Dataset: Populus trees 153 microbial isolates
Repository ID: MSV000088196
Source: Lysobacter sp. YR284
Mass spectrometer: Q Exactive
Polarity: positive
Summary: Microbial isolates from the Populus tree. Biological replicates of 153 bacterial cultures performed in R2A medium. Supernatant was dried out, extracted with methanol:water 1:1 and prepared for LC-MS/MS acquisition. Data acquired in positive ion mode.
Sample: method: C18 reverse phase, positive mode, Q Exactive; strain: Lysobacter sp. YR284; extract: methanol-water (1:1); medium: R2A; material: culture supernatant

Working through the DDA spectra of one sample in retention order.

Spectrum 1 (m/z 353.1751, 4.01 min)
++++, >50%: 197.0963 [C14H13O+] / 353.1752 [C22H25O4+ (precursor)]
+++, 15-50%: 335.1645 [C22H23O3+] / 213.1276 [C15H17O+] / 141.0547 [C7H9O3+] / 223.1120 [C16H15O+] / 211.1120 [C15H15O+] / 309.1852 [C21H25O2+] / 199.1120 [C14H15O+]
++, 4-15%: 253.1589 [C18H21O+] / 123.0805 [C8H11O+] / 209.0964 [C15H13O+] / 307.1695 [C21H23O2+] / 185.0963 [C13H13O+]
What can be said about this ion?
The ion is C22H25O4+.

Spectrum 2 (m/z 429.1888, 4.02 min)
++++, >50%: 429.1889 [C22H30NaO7+ (precursor)] / 288.1335 [C15H21NaO4+•]
+++, 15-50%: 163.0368 [C7H8NaO3+] / 385.1991 [C21H30NaO5+]
++, 4-15%: 411.1783 [C22H28NaO6+] / 271.1308 [C15H20NaO3+] / 289.1374
+, <4%: 273.1100 [C14H18NaO4+] / 207.0630 [C9H12NaO4+] / 386.2023 / 311.1620 [C18H24NaO3+] / 367.1886 / 329.1729 / 150.0289
Which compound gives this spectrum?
Ion C22H30NaO7+, likely [M+Na]+ of C22H30O7; structure open.

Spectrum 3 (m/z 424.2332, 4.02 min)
++++, >50%: 119.0857 [C9H11+] / 155.0704 [C8H11O3+]
+++, 15-50%: 147.1169 [C11H15+] / 175.1119 [C12H15O+] / 185.1327 [C14H17+]
++, 4-15%: 109.0649 [C7H9O+] / 231.1383 [C15H19O2+] / 141.0547 [C7H9O3+] / 197.0963 [C14H13O+] / 157.1014 [C12H13+] / 111.0806 [C7H11O+] / 249.1488 [C15H21O3+] / 203.1432 [C14H19O+] / 107.0856 [C8H11+]
Which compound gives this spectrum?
Ion C22H34NO7+, likely [M+NH4]+ of C22H30O7; structure open.

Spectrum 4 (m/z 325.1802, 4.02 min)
++++, >50%: 325.1802 [C21H25O3+ (precursor)]
+++, 15-50%: 195.1170 [C15H15+] / 183.1171 [C14H15+] / 169.1014 [C13H13+] / 307.1697 [C21H23O2+] / 157.1015 [C12H13+]
++, 4-15%: 185.1327 [C14H17+] / 171.1171 [C13H15+] / 141.0547 [C7H9O3+] / 181.1013 [C14H13+] / 123.0806 [C8H11O+] / 281.1902 [C20H25O+] / 225.1278 [C16H17O+] / 279.1748 [C20H23O+]
What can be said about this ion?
The ion is C21H25O3+.

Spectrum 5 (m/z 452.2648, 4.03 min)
++++, >50%: 197.0963 [C14H13O+] / 141.0548 [C7H9O3+] / 353.1751 [C22H25O4+] / 109.1013 [C8H13+] / 325.1804 [C21H25O3+] / 231.1383 [C15H19O2+]
+++, 15-50%: 187.1120 [C13H15O+] / 213.1277 [C15H17O+] / 175.1119 [C12H15O+] / 123.0805 [C8H11O+] / 335.1648 [C22H23O3+] / 249.1490 [C15H21O3+] / 155.0705 [C8H11O3+] / 229.1228 [C15H17O2+]
Best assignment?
Ion C24H38NO7+, likely [M+NH4]+ of C24H34O7; structure open.

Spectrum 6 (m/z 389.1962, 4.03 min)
++++, >50%: 325.1803 [C21H25O3+] / 197.0963 [C14H13O+] / 141.0547 [C7H9O3+] / 229.1227 [C15H17O2+]
+++, 15-50%: 147.1170 [C11H15+] / 353.1752 [C22H25O4+] / 123.0806 [C8H11O+] / 145.1013 [C11H13+] / 201.1276 [C14H17O+] / 213.1276 [C15H17O+] / 187.1119 [C13H15O+] / 135.0806 [C9H11O+] / 211.1121 [C15H15O+] / 175.1120 [C12H15O+]
Which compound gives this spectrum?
The ion is C22H29O6+.

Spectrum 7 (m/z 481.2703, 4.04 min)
++++, >50%: 136.0395 [C7H6NO2+]
+++, 15-50%: 153.0660 [C7H9N2O2+] / 328.2275 [C21H30NO2+]
++, 4-15%: 124.0759 [C7H10NO+] / 147.1170 [C11H15+] / 119.0857 [C9H11+] / 107.0857 [C8H11+] / 175.1120 [C12H15O+] / 193.0973 [C10H13N2O2+] / 310.2169 [C21H28NO+] / 145.1013 [C11H13+] / 105.0700 [C8H9+] / 157.1014 [C12H13+] / 111.0806 [C7H11O+]
Identity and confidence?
The ion is C28H37N2O5+.

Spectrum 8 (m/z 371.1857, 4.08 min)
++++, >50%: 197.0963 [C14H13O+] / 353.1753 [C22H25O4+]
+++, 15-50%: 325.1803 [C21H25O3+] / 187.1120 [C13H15O+] / 141.0547 [C7H9O3+] / 213.1277 [C15H17O+] / 195.1171 [C15H15+] / 145.1013 [C11H13+] / 371.1854 [C22H27O5+ (precursor)] / 211.1120 [C15H15O+] / 123.0805 [C8H11O+] / 199.1119 [C14H15O+] / 335.1647 [C22H23O3+] / 223.1121 [C16H15O+]
Best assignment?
The ion is C22H27O5+.

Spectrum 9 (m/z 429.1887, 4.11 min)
++++, >50%: 429.1890 [C22H30NaO7+ (precursor)]
+++, 15-50%: 288.1336 [C15H21NaO4+•] / 163.0368 [C7H8NaO3+] / 385.1991 [C21H30NaO5+]
++, 4-15%: 411.1784 [C22H28NaO6+] / 271.1307 [C15H20NaO3+] / 289.1373
+, <4%: 311.1623 [C18H24NaO3+] / 273.1098 [C14H18NaO4+] / 386.2028 / 207.0630 [C9H12NaO4+] / 367.1879 [C21H28NaO4+] / 329.1732 / 412.1825
Identity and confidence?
Ion C22H30NaO7+, likely [M+Na]+ of C22H30O7; structure open.

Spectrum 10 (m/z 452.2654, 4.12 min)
++++, >50%: 197.0964 [C14H13O+] / 141.0548 [C7H9O3+] / 353.1754 [C22H25O4+] / 325.1805 [C21H25O3+]
+++, 15-50%: 231.1383 [C15H19O2+] / 213.1277 [C15H17O+] / 109.1013 [C8H13+] / 187.1120 [C13H15O+] / 123.0806 [C8H11O+] / 155.0706 [C8H11O3+] / 185.0812 [C9H13O4+] / 223.1119 [C16H15O+] / 175.1117 [C12H15O+] / 335.1647 [C22H23O3+]
What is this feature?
Ion C24H38NO7+, likely [M+NH4]+ of C24H34O7; structure open.

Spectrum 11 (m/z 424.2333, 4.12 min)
++++, >50%: 119.0857 [C9H11+] / 155.0705 [C8H11O3+]
+++, 15-50%: 147.1170 [C11H15+] / 175.1120 [C12H15O+] / 185.1328 [C14H17+] / 109.0649 [C7H9O+]
++, 4-15%: 231.1383 [C15H19O2+] / 203.1434 [C14H19O+] / 249.1488 [C15H21O3+] / 111.0806 [C7H11O+] / 141.0548 [C7H9O3+] / 107.0857 [C8H11+] / 157.1015 [C12H13+] / 125.0599 [C7H9O2+]
What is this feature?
Ion C22H34NO7+, likely [M+NH4]+ of C22H30O7; structure open.

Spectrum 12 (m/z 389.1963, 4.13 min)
++++, >50%: 325.1804 [C21H25O3+] / 141.0548 [C7H9O3+] / 197.0963 [C14H13O+] / 229.1227 [C15H17O2+] / 147.1171 [C11H15+] / 123.0806 [C8H11O+]
+++, 15-50%: 145.1013 [C11H13+] / 353.1753 [C22H25O4+] / 213.1276 [C15H17O+] / 201.1276 [C14H17O+] / 187.1120 [C13H15O+] / 135.0806 [C9H11O+] / 185.1328 [C14H17+] / 195.1171 [C15H15+]
What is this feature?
The ion is C22H29O6+.

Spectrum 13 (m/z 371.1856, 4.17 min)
++++, >50%: 197.0963 [C14H13O+]
+++, 15-50%: 353.1752 [C22H25O4+] / 325.1804 [C21H25O3+] / 213.1277 [C15H17O+] / 195.1171 [C15H15+] / 135.0806 [C9H11O+] / 141.0548 [C7H9O3+] / 211.1121 [C15H15O+] / 187.1120 [C13H15O+] / 223.1121 [C16H15O+] / 199.1120 [C14H15O+] / 307.1697 [C21H23O2+] / 335.1647 [C22H23O3+] / 309.1855 [C21H25O2+]
Which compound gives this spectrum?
The ion is C22H27O5+.

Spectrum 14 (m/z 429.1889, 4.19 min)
++++, >50%: 429.1890 [C22H30NaO7+ (precursor)]
+++, 15-50%: 411.1785 [C22H28NaO6+] / 288.1336 [C15H21NaO4+•]
++, 4-15%: 271.1309 [C15H20NaO3+] / 163.0368 [C7H8NaO3+] / 385.1992 [C21H30NaO5+]
+, <4%: 311.1623 [C18H24NaO3+] / 367.1887 [C21H28NaO4+] / 412.1818 / 329.1729 [C18H26NaO4+] / 289.1399 / 207.0631 [C9H12NaO4+] / 272.1340 / 273.1103 [C14H18NaO4+]
Annotation?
Ion C22H30NaO7+, likely [M+Na]+ of C22H30O7; structure open.

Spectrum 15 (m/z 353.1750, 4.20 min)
++++, >50%: 197.0963 [C14H13O+] / 353.1753 [C22H25O4+ (precursor)]
+++, 15-50%: 213.1277 [C15H17O+] / 335.1646 [C22H23O3+] / 223.1121 [C16H15O+] / 141.0548 [C7H9O3+] / 211.1121 [C15H15O+] / 199.1120 [C14H15O+] / 309.1854 [C21H25O2+] / 253.1590 [C18H21O+]
++, 4-15%: 123.0806 [C8H11O+] / 307.1697 [C21H23O2+] / 185.0964 [C13H13O+] / 209.0964 [C15H13O+]
What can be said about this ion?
The ion is C22H25O4+.

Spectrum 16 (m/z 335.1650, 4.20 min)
++++, >50%: 335.1647 [C22H23O3+ (precursor)]
+++, 15-50%: 209.0964 [C15H13O+] / 317.1540 [C22H21O2+] / 197.0964 [C14H13O+]
++, 4-15%: 115.0755 [C6H11O2+] / 113.0599 [C6H9O2+] / 123.0806 [C8H11O+] / 101.0599 [C5H9O2+] / 307.1694 [C21H23O2+] / 109.0649 [C7H9O+] / 295.1153 / 111.0805 [C7H11O+] / 239.1069 [C16H15O2+] / 289.1590 [C21H21O+]
Annotation?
Formula only (level 4): ion C22H23O3+; adduct uncertain. May be an in-source fragment of 13.

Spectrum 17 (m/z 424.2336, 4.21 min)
++++, >50%: 123.0442 [C7H7O2+] / 155.0705 [C8H11O3+] / 141.0547 [C7H9O3+] / 197.0963 [C14H13O+]
+++, 15-50%: 119.0857 [C9H11+] / 353.1752 [C22H25O4+] / 175.1120 [C12H15O+] / 231.1383 [C15H19O2+] / 147.1170 [C11H15+] / 325.1803 [C21H25O3+] / 213.1276 [C15H17O+] / 109.1013 [C8H13+] / 135.0806 [C9H11O+] / 185.1328 [C14H17+]
Identity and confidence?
Ion C22H34NO7+, likely [M+NH4]+ of C22H30O7; structure open.

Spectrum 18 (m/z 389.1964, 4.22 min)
++++, >50%: 197.0964 [C14H13O+] / 135.0806 [C9H11O+] / 325.1804 [C21H25O3+] / 189.1277 [C13H17O+] / 141.0548 [C7H9O3+]
+++, 15-50%: 213.1277 [C15H17O+] / 353.1754 [C22H25O4+] / 187.1121 [C13H15O+] / 227.1435 [C16H19O+] / 311.1647 [C20H23O3+] / 185.0964 [C13H13O+] / 175.1121 [C12H15O+] / 123.0806 [C8H11O+] / 307.1697 [C21H23O2+]
Annotation?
The ion is C22H29O6+.

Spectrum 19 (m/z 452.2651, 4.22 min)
++++, >50%: 197.0964 [C14H13O+] / 141.0548 [C7H9O3+] / 353.1754 [C22H25O4+] / 231.1384 [C15H19O2+] / 109.1014 [C8H13+]
+++, 15-50%: 325.1806 [C21H25O3+] / 213.1277 [C15H17O+] / 135.0806 [C9H11O+] / 155.0705 [C8H11O3+] / 175.1121 [C12H15O+] / 249.1490 [C15H21O3+] / 335.1648 [C22H23O3+] / 311.1645 / 307.1698 [C21H23O2+]
Identity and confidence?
Ion C24H38NO7+, likely [M+NH4]+ of C24H34O7; structure open.

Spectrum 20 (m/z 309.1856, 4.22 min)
++++, >50%: 309.1852 [C21H25O2+ (precursor)]
+++, 15-50%: 123.0807 [C8H11O+] / 223.1121 [C16H15O+] / 213.1277 [C15H17O+] / 291.1747 [C21H23O+] / 187.1120 [C13H15O+]
++, 4-15%: 281.1906 [C20H25O+] / 246.1129 / 183.1169 [C14H15+] / 251.0899 / 163.0734 / 121.0652 [C8H9O+] / 135.0807 [C9H11O+] / 123.0419
What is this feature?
Best ion formula, uncertain: C21H25O2+.

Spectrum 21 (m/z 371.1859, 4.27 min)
++++, >50%: 197.0964 [C14H13O+]
+++, 15-50%: 213.1277 [C15H17O+] / 325.1804 [C21H25O3+] / 135.0806 [C9H11O+] / 353.1754 [C22H25O4+] / 141.0548 [C7H9O3+] / 199.1120 [C14H15O+] / 211.1121 [C15H15O+] / 189.1276 [C13H17O+] / 223.1121 [C16H15O+] / 307.1694 [C21H23O2+] / 335.1649 [C22H23O3+] / 187.1121 [C13H15O+] / 123.0806 [C8H11O+]
Which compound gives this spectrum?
The ion is C22H27O5+.

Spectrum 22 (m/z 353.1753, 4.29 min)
++++, >50%: 197.0964 [C14H13O+] / 353.1752 [C22H25O4+ (precursor)] / 309.1853 [C21H25O2+] / 199.1120 [C14H15O+]
+++, 15-50%: 211.1120 [C15H15O+] / 335.1647 [C22H23O3+] / 223.1122 [C16H15O+] / 279.1385 [C19H19O2+] / 307.1698 [C21H23O2+] / 251.1434 [C18H19O+] / 123.0806 [C8H11O+] / 121.0650 [C8H9O+] / 253.1592 [C18H21O+] / 213.1277 [C15H17O+]
Which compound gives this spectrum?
The ion is C22H25O4+.

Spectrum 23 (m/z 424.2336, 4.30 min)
++++, >50%: 153.0912 [C9H13O2+] / 231.1383 [C15H19O2+] / 175.1120 [C12H15O+]
+++, 15-50%: 119.0857 [C9H11+] / 185.1327 [C14H17+] / 107.0857 [C8H11+] / 157.1015 [C12H13+] / 197.0963 [C14H13O+] / 141.0547 [C7H9O3+] / 187.1120 [C13H15O+] / 147.1170 [C11H15+] / 155.0704 [C8H11O3+] / 123.0442 [C7H7O2+]
++, 4-15%: 135.0806 [C9H11O+]
What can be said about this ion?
Ion C22H34NO7+, likely [M+NH4]+ of C22H30O7; structure open.

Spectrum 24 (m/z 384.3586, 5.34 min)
++++, >50%: 384.3589 [C22H46N3O2+ (precursor)]
+++, 15-50%: 367.3324 [C22H43N2O2+]
++, 4-15%: 296.2587 [C18H34NO2+] / 368.3355
+, <4%: 313.2853 [C18H37N2O2+] / 310.2744 [C19H36NO2+] / 297.2622 / 327.3009 [C19H39N2O2+] / 366.3483 / 112.1123 [C7H14N+] / 129.1387 [C7H17N2+]
What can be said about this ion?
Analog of FA 16:1 amide of spermidine; mass difference +1.9793, +O -CH2. Formula C22H45N3O2, [M+H]+. Treat the relationship as a lead only.

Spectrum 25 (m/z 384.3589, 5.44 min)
++++, >50%: 384.3589 [C22H46N3O2+ (precursor)]
+++, 15-50%: 367.3326 [C22H43N2O2+]
+, <4%: 296.2585 [C18H34NO2+] / 368.3363 / 255.1204 / 310.2744 [C19H36NO2+] / 123.0418 / 313.2853 [C18H37N2O2+] / 123.0806 [C8H11O+] / 112.1121 [C7H14N+] / 137.0575 / 327.3008 [C19H39N2O2+] / 297.2619 / 155.1179
What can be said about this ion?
Ion C22H46N3O2+, likely [M+H]+ of C22H45N3O2; structure open.

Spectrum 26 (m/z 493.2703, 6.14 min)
++++, >50%: 475.2595 [C29H35N2O4+] / 493.2704 [C29H37N2O5+ (precursor)]
+++, 15-50%: 420.2177 [C26H30NO4+] / 458.2319 [C29H32NO4+] / 392.2224 [C25H30NO3+] / 229.1588 [C16H21O+] / 123.0805 [C8H11O+] / 230.0816 [C13H12NO3+] / 182.0450 [C8H8NO4+] / 402.2068 [C26H28NO3+] / 430.2382 [C28H32NO3+] / 293.1903 [C21H25O+] / 476.2682 [C29H36N2O4+•] / 279.1748 [C20H23O+]
Identity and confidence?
The ion is C29H37N2O5+.

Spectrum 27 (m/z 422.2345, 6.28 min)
++++, >50%: 404.2228 [C26H30NO3+] / 422.2340 [C26H32NO4+ (precursor)] / 154.0501 [C7H8NO3+] / 281.1904 [C20H25O+] / 386.2120 [C26H28NO2+]
+++, 15-50%: 253.1956 [C19H25+] / 263.1799 [C20H23+] / 100.0394 [C4H6NO2+] / 323.2017 [C22H27O2+] / 376.2279 [C25H30NO2+] / 405.2262 / 142.0502 [C6H8NO3+] / 144.0295 [C5H6NO4+] / 113.0599 [C6H9O2+]
Identity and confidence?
The ion is C26H32NO4+.

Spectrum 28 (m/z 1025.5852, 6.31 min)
++++, >50%: 422.2329 [C26H32NO4+] / 404.2224 [C26H30NO3+]
+++, 15-50%: 386.2119 [C26H28NO2+] / 495.2859 [C29H39N2O5+] / 513.2963 [C29H41N2O6+] / 154.0500 [C7H8NO3+] / 394.2381 [C25H32NO3+]
++, 4-15%: 423.2363 / 477.2753 / 281.1902 [C20H25O+] / 440.2432 [C26H34NO5+] / 376.2276 [C25H30NO2+] / 466.2593 [C28H36NO5+] / 263.1797 [C20H23+]
Which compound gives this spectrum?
The ion is C58H81N4O12+.

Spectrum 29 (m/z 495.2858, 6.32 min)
++++, >50%: 404.2227 [C26H30NO3+] / 386.2121 [C26H28NO2+] / 154.0501 [C7H8NO3+] / 422.2331 [C26H32NO4+]
+++, 15-50%: 281.1904 [C20H25O+] / 253.1954 [C19H25+] / 263.1798 [C20H23+] / 376.2277 [C25H30NO2+] / 460.2482 [C29H34NO4+] / 394.2383 [C25H32NO3+] / 323.2010 [C22H27O2+] / 495.2862 [C29H39N2O5+ (precursor)] / 305.1905 [C22H25O+] / 477.2756 [C29H37N2O4+]
Identity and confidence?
The ion is C29H39N2O5+.

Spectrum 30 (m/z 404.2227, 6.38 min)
++++, >50%: 404.2227 [C26H30NO3+ (precursor)]
+++, 15-50%: 386.2121 [C26H28NO2+] / 263.1798 [C20H23+]
++, 4-15%: 305.1905 [C22H25O+] / 113.0598 [C6H9O2+] / 123.0807 [C8H11O+] / 279.1750 [C20H23O+] / 287.1797 [C22H23+] / 121.1014 [C9H13+] / 279.2112 [C21H27+]
+, <4%: 100.0394 [C4H6NO2+] / 115.0755 [C6H11O2+] / 123.1171 [C9H15+] / 264.1834
Annotation?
Best ion formula, uncertain: C26H30NO3+.

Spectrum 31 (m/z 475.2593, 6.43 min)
++++, >50%: 458.2328 [C29H32NO4+] / 475.2599 [C29H35N2O4+ (precursor)] / 230.0816 [C13H12NO3+]
+++, 15-50%: 107.0493 [C7H7O+] / 430.2382 [C28H32NO3+] / 182.0451 [C8H8NO4+] / 229.1591 [C16H21O+] / 440.2226 [C29H30NO3+] / 159.0808 [C11H11O+] / 457.2494 [C29H33N2O3+] / 123.1170 [C9H15+] / 109.1014 [C8H13+] / 145.0650 [C10H9O+] / 279.1748 [C20H23O+]
What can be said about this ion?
The ion is C29H35N2O4+.

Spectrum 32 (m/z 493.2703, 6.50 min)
++++, >50%: 420.2175 [C26H30NO4+] / 402.2070 [C26H28NO3+] / 475.2599 [C29H35N2O4+] / 458.2324 [C29H32NO4+] / 392.2226 [C25H30NO3+] / 493.2704 [C29H37N2O5+ (precursor)] / 218.0452 [C11H8NO4+]
+++, 15-50%: 251.1798 [C19H23+] / 229.1591 [C16H21O+] / 279.1747 [C20H23O+] / 321.1854 [C22H25O2+] / 374.2120 [C25H28NO2+] / 293.1904 [C21H25O+] / 144.0293 [C5H6NO4+]
What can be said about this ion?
The ion is C29H37N2O5+.

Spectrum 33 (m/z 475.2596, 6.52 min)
++++, >50%: 458.2327 [C29H32NO4+] / 475.2598 [C29H35N2O4+ (precursor)] / 230.0817 [C13H12NO3+]
+++, 15-50%: 107.0493 [C7H7O+] / 430.2382 [C28H32NO3+] / 440.2226 [C29H30NO3+] / 182.0451 [C8H8NO4+] / 229.1591 [C16H21O+] / 457.2489 [C29H33N2O3+] / 123.1171 [C9H15+] / 159.0807 [C11H11O+] / 145.0651 [C10H9O+] / 181.0611 [C8H9N2O3+] / 459.2381
What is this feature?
The ion is C29H35N2O4+.
